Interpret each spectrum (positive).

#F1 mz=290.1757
137.0595 100 C8H9O2+
138.0625 10
138.0920 19 C8H12NO+
153.1141 5
154.1232 7 C9H16NO+
232.1115 12
288.1736 4
290.1745 28 precursor
Composition C17H24NO3+; not identified further. Likely class: Phenols. RT = 5.2 min

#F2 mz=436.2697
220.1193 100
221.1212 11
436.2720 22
Unknown. RT = 5.2 min

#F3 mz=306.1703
86.0965 10 C5H12N+
103.0544 9 C8H7+
112.0758 17 C6H10NO+
131.0487 38 C9H7O+
132.0531 6
135.0438 100 C8H7O2+
136.0479 9
161.0596 43 C10H9O2+
288.1602 32 C17H22NO3+ (H2O lost)
C17H24NO4+; most likely C17H23NO4 as [M+H]+. No structure assigned. RT = 5.3 min

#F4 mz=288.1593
115.0540 10 C9H7+
137.0598 37 C8H9O2+
143.0493 16 C10H7O+
160.0514 8
171.0442 18 C11H7O2+
175.0759 8 C11H11O2+
188.0470 8
203.0703 100 C12H11O3+ (C5H11N lost)
204.0732 11
288.1602 11 precursor
Composition C17H22NO3+; not identified further. Likely class: Phenols. Possibly an in-source product of F3. RT = 5.3 min

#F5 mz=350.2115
91.0553 6
115.0544 16 C9H7+
117.0704 100 C9H9+
118.0731 10
149.1328 5 C11H17+
177.1255 5
232.1303 18
233.1370 7
337.1998 6
350.2084 7 precursor
Composition C23H28NO2+; not identified further. RT = 5.4 min

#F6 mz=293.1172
107.0491 100 C7H7O+
108.0523 5
119.0495 7 C8H7O+
131.0484 23 C9H7O+
137.0605 5 C8H9O2+
173.0583 5
225.0898 17
226.0937 5
C19H17O3+; most likely C19H16O3 as [M+H]+. No structure assigned. RT = 5.5 min

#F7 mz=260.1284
89.0386 6 C7H5+
117.0330 10 C8H5O+
135.0444 6 C8H7O2+
145.0281 50 C9H5O2+
146.0323 5
147.0437 13 C9H7O2+ coumaroyl acylium
163.0385 19 C9H7O3+ caffeoyl acylium
175.0388 100 C10H7O3+ from *C(=O)C=Cc1ccc2c(c1)OCO2
176.0430 11
260.1279 17 precursor
[M+H]+ of Ilepcimide (C15H17NO3); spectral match. O=C(C=Cc1ccc2c(c1)OCO2)N1CCCCC1. Belongs to Cinnamic acids and derivatives. RT = 5.5 min

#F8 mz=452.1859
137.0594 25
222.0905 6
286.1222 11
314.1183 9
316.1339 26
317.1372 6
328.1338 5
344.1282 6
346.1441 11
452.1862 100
Not annotated. RT = 5.5 min

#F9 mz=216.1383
103.0546 45 C8H7+
131.0487 100 C9H7O+ (C5H11N lost)
132.0523 8
216.1375 27 precursor
Composition C14H18NO+; not identified further. Likely class: Cinnamic acids and derivatives. RT = 5.6 min

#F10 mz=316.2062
149.0235 5
205.0500 8
246.1279 100 C18H16N+ (C5H10 lost)
247.1304 15
316.2062 43 precursor
Composition C23H26N+; not identified further. RT = 5.6 min

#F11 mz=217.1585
91.0543 12 C7H7+
103.0546 5 C8H7+
117.0696 12 C9H9+
119.0852 100 C9H11+ (C6H10O lost)
120.0883 8
121.1010 9 C9H13+ (C6H8O lost)
Composition C15H21O+; not identified further. Likely class: Prenol lipids. RT = 5.7 min

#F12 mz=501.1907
131.0478 24
137.0594 28 C8H9O2+
145.0276 18 C9H5O2+
147.0440 84 C9H7O2+
177.0546 100 C10H9O3+
178.0580 13
203.0706 12 C12H11O3+
265.1206 18
333.1121 24 C21H17O4+
501.1931 19 precursor
C30H29O7+; most likely C30H28O7 as [M+H]+. No structure assigned. RT = 5.8 min

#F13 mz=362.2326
86.0620 6
98.0603 24 C5H8NO+
131.0507 7
133.0996 7
137.0595 100 C8H9O2+
151.0729 6
153.0538 10 C8H9O3+
168.1387 84 C10H18NO+
169.1432 10
360.2336 9
Composition C21H32NO4+; not identified further. RT = 5.9 min

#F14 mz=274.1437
115.0543 32 C9H7+
135.0438 100 C8H7O2+
136.0475 10
143.0491 33 C10H7O+
159.0435 8 C10H7O2+
171.0440 27 C11H7O2+
173.0588 10 C11H9O2+ from *C=CC=Cc1ccc2c(c1)OCO2
201.0543 81 C12H9O3+ from *C(=O)C=CC=Cc1ccc2c(c1)OCO2
202.0571 8
274.1442 8 precursor
C16H19NO3, seen as [M+H]+. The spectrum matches Piperlonguminine, CC(C)CNC(=O)C=CC=Cc1ccc2c(c1)OCO2 (MSI level 2). (Benzodioxoles). RT = 5.9 min

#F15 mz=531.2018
117.0334 5 C8H5O+
131.0496 19 C9H7O+
137.0592 4 C8H9O2+
145.0280 29 C9H5O2+
146.0328 4
163.0751 6 C10H11O2+
177.0547 100 C10H9O3+
178.0580 13
219.0651 7 C12H11O4+
285.1116 7 C17H17O4+
Composition C31H31O8+; not identified further. RT = 5.9 min

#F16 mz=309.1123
119.0492 21 C8H7O+ from *C=Cc1ccc(O)cc1
131.0492 10 C9H7O+
147.0439 100 C9H7O2+ coumaroyl acylium
148.0473 9
225.0908 14 C15H13O2+ (C4H4O2 lost)
Neutral formula C19H16O4 ([M+H]+); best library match Bisdemethoxycurcumin, SMILES O=C(C=Cc1ccc(O)cc1)CC(=O)C=Cc1ccc(O)cc1. RT = 6.0 min

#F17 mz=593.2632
286.1434 7 C17H20NO3+
308.1258 100 C17H19NNaO3+
309.1290 19
326.1364 17 C17H21NNaO4+
Composition C34H38N2NaO6+; not identified further. RT = 6.0 min

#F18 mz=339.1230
119.0492 17 C8H7O+ from *C=Cc1ccc(O)cc1
131.0491 10 C9H7O+
145.0283 43 C9H5O2+
147.0440 100 C9H7O2+ coumaroyl acylium
148.0477 8
149.0590 7 C9H9O2+
177.0545 61 C10H9O3+ feruloyl acylium
195.0801 9 C14H11O+
223.0749 23 C15H11O2+
255.1019 23 C16H15O3+ (C4H4O2 lost)
Level 2: Demethoxycurcumin | C20H18O5 | [M+H]+ | COc1cc(C=CC(=O)CC(=O)C=Cc2ccc(O)cc2)ccc1O. RT = 6.1 min

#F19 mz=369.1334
117.0334 8 C8H5O+
145.0282 53 C9H5O2+
149.0593 8 C9H9O2+
151.0750 8 C9H11O2+
161.0595 16 C10H9O2+
177.0544 100 C10H9O3+
178.0581 9
225.0909 6 C15H13O2+
253.0855 16 C16H13O3+
285.1121 21 C17H17O4+ (C4H4O2 lost)
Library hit: curcumin; C21H20O6; [M+H]+; c1(C=CC(=O)CC(=O)C=Cc2ccc(O)c(OC)c2)ccc(O)c(OC)c1. Alternative with the same formula: COc1cc(C=CC(=O)C=C(O)C=Cc2ccc(O)c(OC)c2)ccc1O. (Phenylpropanoids and polyketides / Diarylheptanoids). RT = 6.1 min

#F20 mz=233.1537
91.0551 7 C7H7+
107.0852 11 C8H11+
115.0541 8 C9H7+
117.0700 13 C9H9+
135.0800 100 C9H11O+ (C6H10O lost)
136.0838 7
Composition C15H21O2+; not identified further. RT = 6.1 min

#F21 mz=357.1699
105.0697 11 C8H9+
118.0411 17 C8H6O+•
124.0518 9
133.0646 36 C9H9O+
135.0796 8 C9H11O+
150.0674 20 C9H10O2+•
161.0597 9 C10H9O2+
165.0909 37 C10H13O2+
193.0858 100 C11H13O3+ from *Oc1c(OC)cc(CC=C)cc1OC
194.0894 10
4-[2-(2,6-dimethoxy-4-prop-2-enylphenoxy)-1-hydroxypropyl]-2-methoxyphenol, C21H26O6, [M+H-H2O]+, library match (level 2). SMILES c1(OC)cc(C(O)C(C)Oc2c(OC)cc(CC=C)cc2OC)ccc1O. Compound class: Lignans, neolignans and related compounds. RT = 6.2 min

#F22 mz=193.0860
91.0549 60
103.0541 59 C8H7+ (C3H6O3 lost)
105.0703 32 C8H9+ (C3H4O3 lost)
107.0495 72 C7H7O+ (C4H6O2 lost)
118.0415 100 C8H6O+•
119.0481 46
121.0644 69 C8H9O+ (C3H4O2 lost)
133.0650 60 C9H9O+ (C2H4O2 lost)
135.0439 68 C8H7O2+ (C3H6O lost)
150.0658 38
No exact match. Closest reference: N-methylcorydaldine, COc1cc2c(cc1OC)C(=O)N(C)CC2 ([M+H]+ 222.1125), shifted by -29.0265 (-CH3N). So [M+H]+ of C11H12O3. The formula is firmer than the structure. May be an in-source fragment of F21. RT = 6.2 min

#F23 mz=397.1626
201.0523 11 C10H10NaO3+
216.0757 100 C11H13NaO3+•
217.0797 13
397.1617 32 precursor
[M+Na]+ of 4-[2-(2,6-dimethoxy-4-prop-2-enylphenoxy)-1-hydroxypropyl]-2-methoxyphenol (C21H26O6); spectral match. C=CCc1cc(OC)c(OC(C)C(O)c2ccc(O)c(OC)c2)c(OC)c1 Stereochemistry is not determined. RT = 6.2 min

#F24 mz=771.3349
216.0756 12 C11H13NaO3+•
397.1625 100 C21H26NaO6+
398.1660 24
Composition C42H52NaO12+; not identified further. RT = 6.2 min

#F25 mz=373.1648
118.0414 14 C8H6O+•
133.0648 24 C9H9O+
147.0432 11
150.0676 20 C9H10O2+•
151.0751 49 C9H11O2+
161.0607 10
165.0907 34 C10H13O2+
180.0780 9
193.0858 100 C11H13O3+
194.0928 22 C11H14O3+•
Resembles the [M+H-H2O]+ spectrum of 2-(4-Allyl-2,6-dimethoxyphenoxy)-1-(3,4,5-trimethoxyphenyl)-1-propanol (C=CCc1cc(OC)c(OC(C)C(O)c2cc(OC)c(OC)c(OC)c2)c(OC)c1, m/z 401.1959); the precursor differs by -C2H4. That gives C21H25O6+. Treat the relationship as a lead only. RT = 6.3 min

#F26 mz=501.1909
137.0589 65 C8H9O2+
145.0288 23 C9H5O2+
177.0551 100 C10H9O3+
178.0559 15
203.0695 14 C12H11O3+
205.0490 14 C11H9O4+
265.1220 17 C18H17O2+
333.1120 38 C21H17O4+
483.1812 16 C30H27O6+ (H2O lost)
501.1928 16 precursor
C30H29O7+; most likely C30H28O7 as [M+H]+. No structure assigned. RT = 6.5 min

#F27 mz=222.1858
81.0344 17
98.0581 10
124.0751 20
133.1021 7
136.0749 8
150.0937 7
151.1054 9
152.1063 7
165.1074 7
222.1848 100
Not annotated. RT = 6.6 min

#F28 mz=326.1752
98.0601 53 C5H8NO+
103.0543 23 C8H7+
124.0752 5 C7H10NO+
131.0490 100 C9H7O+
132.0529 10
150.0914 34 C9H12NO+
161.0598 27 C10H9O2+
165.1145 54 C10H15NO+•
166.1175 5
326.1757 15 precursor
Composition C20H24NO3+; not identified further. RT = 6.6 min

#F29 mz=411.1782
201.0522 15 C10H10NaO3+
216.0755 100 C11H13NaO3+•
217.0804 13
411.1785 34 precursor
C22H28NaO6+; most likely C22H28O6 as [M+Na]+. No structure assigned. RT = 6.6 min.
Candidates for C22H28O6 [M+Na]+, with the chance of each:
  C=CCc1cc(OC)c(OC(C)C(O)c2ccc(OC)c(OC)c2)c(OC)c1 (0.30)
  C=CCc1cc(OC)c(OC(C)C(OC)c2ccc(O)c(OC)c2)c(OC)c1 (0.19)
  none of these (0.51)

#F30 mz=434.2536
118.0413 4
133.0647 13 C9H9O+
150.0681 5
161.0601 6 C10H9O2+
165.0910 17 C10H13O2+
193.0858 100 C11H13O3+
194.0885 8
208.1091 14 C12H16O3+•
C24H36NO6+; most likely C24H32O6 as [M+NH4]+. No structure assigned. Likely class: Benzene and substituted derivatives. RT = 6.6 min.
Candidates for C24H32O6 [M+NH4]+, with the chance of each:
  C=CCc1cc(OC)c(OC(C)C(OCC)c2ccc(OC)c(OC)c2)c(OC)c1 (in silico) (0.13)
  C=CCc1cc(OC)c(OC(C)C(OC(C)C)c2ccc(O)c(OC)c2)c(OC)c1 (0.13)
  none of these (0.74)

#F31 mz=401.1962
105.0703 8 C8H9+
118.0412 10 C8H6O+•
124.0513 6
133.0646 23 C9H9O+
150.0673 14 C9H10O2+•
161.0596 8 C10H9O2+
165.0909 28 C10H13O2+
193.0856 100 C11H13O3+ from *Oc1c(OC)cc(CC=C)cc1OC
194.0889 11
208.1093 19 C12H16O3+•
[M+H-H2O]+, C23H30O7, C=CCc1cc(OC)c(OC(C)C(O)c2cc(OC)c(OC)c(OC)c2)c(OC)c1, 2-(4-Allyl-2,6-dimethoxyphenoxy)-1-(3,4,5-trimethoxyphenyl)-1-propanol [level 2]. RT = 6.7 min

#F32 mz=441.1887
176.0437 4
193.0855 6
194.0886 4
195.0925 5
201.0519 11 C10H10NaO3+
216.0757 100 C11H13NaO3+•
217.0804 16
441.1887 44 precursor
[M+Na]+, C23H30O7, C=CCc1cc(OC)c(OC(C)C(O)c2cc(OC)c(OC)c(OC)c2)c(OC)c1, 2-(4-Allyl-2,6-dimethoxyphenoxy)-1-(3,4,5-trimethoxyphenyl)-1-propanol [level 2]. Belongs to Lignans, neolignans and related compounds. RT = 6.7 min

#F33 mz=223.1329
79.0538 7 C6H7+
91.0544 10 C7H7+
93.0702 9 C7H9+
105.0450 9
120.0560 14 C8H8O+•
121.0652 22 C8H9O+
148.0504 25
177.1268 17 C12H17O+ (CH2O2 lost)
205.1229 100 C13H17O2+ (H2O lost)
206.1252 12
C13H19O3+; most likely C13H18O3 as [M+H]+. No structure assigned. RT = 6.7 min.
Candidates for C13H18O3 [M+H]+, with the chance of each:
  1-(2,6-dihydroxy-4-pentylphenyl)ethanone, CCCCCc1cc(O)c(C(C)=O)c(O)c1 (0.08)
  2-hydroxy-3-methyl-5-(3-methylbutyl)benzoic acid, Cc1cc(CCC(C)C)cc(C(=O)O)c1O (0.04)
  1-(2,4-dihydroxy-3-pentylphenyl)ethanone, CCCCCc1c(O)ccc(C(C)=O)c1O (0.03)
  none of these (0.85)

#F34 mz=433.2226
154.0641 22
169.0864 67 C9H13O3+ from *c1cc(OC)c(OC)c(OC)c1
181.0853 93 C10H13O3+
193.0869 24
195.1018 26 C11H15O3+
197.0792 23
216.1150 100 C14H16O2+•
217.1182 33
232.1080 29
247.1314 71
Neutral formula C24H32O7 ([M+H]+); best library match 3,4-dimethyl-2,5-bis(3,4,5-trimethoxyphenyl)oxolane, SMILES COc1cc(C2OC(c3cc(OC)c(OC)c(OC)c3)C(C)C2C)cc(OC)c1OC. No standard was run, so an isomer is possible. RT = 6.8 min

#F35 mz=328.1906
103.0542 16 C8H7+
131.0491 100 C9H7O+
132.0522 9
135.0442 23 C8H7O2+
152.1062 4 C9H14NO+
161.0601 28 C10H9O2+
162.0665 4
167.1311 6
187.0761 5 C12H11O2+
328.1925 7 precursor
Composition C20H26NO3+; not identified further. Likely class: Benzodioxoles. RT = 6.8 min

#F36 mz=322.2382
105.0710 7
119.0865 21
122.0354 5
137.0598 100 C8H9O2+
138.0612 7
161.1321 35 C12H17+
189.1285 4
207.1360 28
Composition C19H32NO3+; not identified further. RT = 6.9 min

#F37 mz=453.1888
133.0644 12 C9H9O+
150.0671 6
165.0911 18 C10H13O2+
178.0990 5
193.0859 100 C11H13O3+
194.0900 15
393.1688 4 C24H25O5+ (H5NaO2 lost)
C24H30O7, [M+Na]+: 2-(4-Allyl-2,6-dimethoxyphenoxy)-1-(3,4-dimethoxyphenyl)propyl acetate or an isomer (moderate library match). CC(Oc1c(OC)cc(CC=C)cc1OC)C(OC(C)=O)c1ccc(OC)c(OC)c1. Belongs to Benzenoids > Benzene and substituted derivatives. RT = 6.9 min

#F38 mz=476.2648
133.0652 9 C9H9O+
165.0905 13 C10H13O2+
193.0862 100 C11H13O3+
194.0889 15
308.2957 4
C26H38NO7+; most likely C26H34O7 as [M+NH4]+. No structure assigned. Likely class: Benzene and substituted derivatives. RT = 6.9 min.
Candidates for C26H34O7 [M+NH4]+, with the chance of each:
  C=CCc1cc(OC)c(OC(C)C(OC(=O)CCC)c2ccc(OC)c(OC)c2)c(OC)c1 (in silico) (0.22)
  none of these (0.78)

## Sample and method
Source given for the study: food metagenome
Mass spectrometer: maXis
Sample metadata: method: C18 reverse phase, positive ESI, maXis Impact HD; material: food; extract: ethanol-water
Study: GFOP - Food - Plate1-26;28
Keywords: Food, Global FoodOmics, GFOP, Beverage
